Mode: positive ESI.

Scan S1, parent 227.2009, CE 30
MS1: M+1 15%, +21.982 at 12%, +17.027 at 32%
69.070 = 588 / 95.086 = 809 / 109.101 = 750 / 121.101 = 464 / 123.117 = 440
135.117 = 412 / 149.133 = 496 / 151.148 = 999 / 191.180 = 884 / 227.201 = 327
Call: Likely formula C14H26O2 ([M+H]+, ion C14H27O2+). (p = 0.96). RT = 55 s.
Peak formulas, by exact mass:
69.070: C5H9+
95.086: C7H11+
109.101: C8H13+
121.101: C9H13+
123.117: C9H15+
149.133: C11H17+ loss of C3H10O2
151.148: C11H19+ loss of C3H8O2
191.180: C14H23+ loss of 2 H2O
227.201: precursor

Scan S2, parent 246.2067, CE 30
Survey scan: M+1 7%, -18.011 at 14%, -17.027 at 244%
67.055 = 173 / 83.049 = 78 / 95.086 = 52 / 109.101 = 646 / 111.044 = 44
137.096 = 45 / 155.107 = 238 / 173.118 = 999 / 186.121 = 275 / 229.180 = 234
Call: Likely formula C13H24O3 ([M+NH4]+, ion C13H28NO3+). (p = 0.98). RT = 55 s.
Peak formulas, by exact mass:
67.055: C5H7+
83.049: C5H7O+
95.086: C7H11+
109.101: C8H13+
111.044: C6H7O2+
173.118: C9H17O3+ loss of C4H11N
229.180: C13H25O3+ loss of NH3

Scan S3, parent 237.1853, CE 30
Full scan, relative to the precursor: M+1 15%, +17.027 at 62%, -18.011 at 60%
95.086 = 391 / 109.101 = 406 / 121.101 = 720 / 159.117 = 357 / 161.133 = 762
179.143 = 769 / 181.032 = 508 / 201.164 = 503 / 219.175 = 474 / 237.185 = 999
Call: Likely formula C15H24O2 ([M+H]+, ion C15H25O2+). (p = 0.92). RT = 56 s.
Peak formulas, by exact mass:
95.086: C7H11+
109.101: C8H13+
121.101: C9H13+
159.117: C12H15+ loss of C3H10O2
161.133: C12H17+ loss of C3H8O2
179.143: C12H19O+ loss of C3H6O
201.164: C15H21+ loss of 2 H2O
219.175: C15H23O+ loss of H2O
237.185: precursor

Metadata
Sample origin: Arabidopsis thaliana
MS platform: Thermo Q Exactive HF hybrid Orbitrap
Material: plant tissue
Method: HILIC amide, positive mode
Project: Arabidopsis Nit1 knockout metabolomics
